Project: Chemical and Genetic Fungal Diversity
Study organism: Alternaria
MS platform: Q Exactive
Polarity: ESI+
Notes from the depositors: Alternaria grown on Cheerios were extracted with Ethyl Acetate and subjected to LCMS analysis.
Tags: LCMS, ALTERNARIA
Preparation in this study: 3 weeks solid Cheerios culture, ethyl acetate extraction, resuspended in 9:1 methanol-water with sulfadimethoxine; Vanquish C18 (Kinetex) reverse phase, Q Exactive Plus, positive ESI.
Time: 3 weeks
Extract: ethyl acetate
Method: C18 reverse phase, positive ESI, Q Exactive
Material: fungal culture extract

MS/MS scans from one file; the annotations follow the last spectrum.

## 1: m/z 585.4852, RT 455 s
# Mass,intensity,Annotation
70.065,13,C4H8N+
86.060,100,C4H8NO+
110.060,35,C6H8NO+
127.112,9,C8H15O+
128.071,52,C6H10NO2+
183.138,26,C11H19O2+
265.253,14,C18H33O+
332.295,11,
350.305,38,C22H40NO2+
368.316,30,C22H42NO3+
386.326,11,C22H44NO4+
549.463,21,C33H61N2O4+ loss of 2 H2O
567.473,38,C33H63N2O5+ loss of H2O
585.486,24,C33H65N2O6+ (precursor)
## 2: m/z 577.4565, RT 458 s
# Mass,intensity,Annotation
70.065,14,C4H8N+
81.070,23,C6H9+
86.060,44,C4H8NO+
95.086,24,C7H11+
102.091,19,C5H12NO+
123.117,22,C9H15+
124.076,19,C7H10NO+
332.295,24,C22H38NO+
344.295,100,C23H38NO+
362.305,13,C23H40NO2+
364.321,56,C23H42NO2+
529.437,23,C33H57N2O3+ loss of CH4O2
541.437,46,C34H57N2O3+ loss of 2 H2O
559.447,25,C34H59N2O4+ loss of H2O
## 3: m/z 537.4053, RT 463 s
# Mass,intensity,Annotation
88.076,6,C4H10NO+
154.065,12,C11H8N+
156.081,5,C11H10N+
168.081,38,C12H10N+
185.108,18,C12H13N2+
212.107,25,C14H14NO+
222.115,14,C15H14N2+•
237.139,95,C16H17N2+
238.142,10,
255.149,100,C16H19N2O+
256.153,11,
519.395,6,C34H51N2O2+ loss of H2O
537.406,92,C34H53N2O3+ (precursor)
## 4: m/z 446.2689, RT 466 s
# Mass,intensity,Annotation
57.070,15,C4H9+
69.070,87,C5H9+
83.086,26,C6H11+
121.101,16,C9H13+
125.133,16,C9H17+
133.101,16,C10H13+
217.195,14,C16H25+
232.061,19,
242.081,100,C14H12NO3+
271.206,17,C19H27O+
318.149,15,C21H20NO2+
332.165,17,C22H22NO2+
427.321,21,
428.258,32,C29H34NO2+ loss of H2O
## 5: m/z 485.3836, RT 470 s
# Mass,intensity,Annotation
81.070,17,C6H9+
85.065,53,C5H9O+
95.086,36,C7H11+
96.044,24,
109.101,34,C8H13+
133.101,58,C10H13+
165.164,100,C12H21+
183.174,50,C12H23O+
189.164,38,C14H21+
207.174,48,C14H23O+
225.185,22,C14H25O2+
243.195,20,C14H27O3+
269.227,17,
297.221,20,

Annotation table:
1 (585.4852): The ion is C33H65N2O6+.
2 (577.4565): The ion is C34H61N2O5+. Estimated probability 0.99.
3 (537.4053): Best formula C34H52N2O3 as [M+H]+; not identified further.
4 (446.2689): Precursor ion composition C29H36NO3+; no structure assigned.
5 (485.3836): The ion is C28H53O6+.
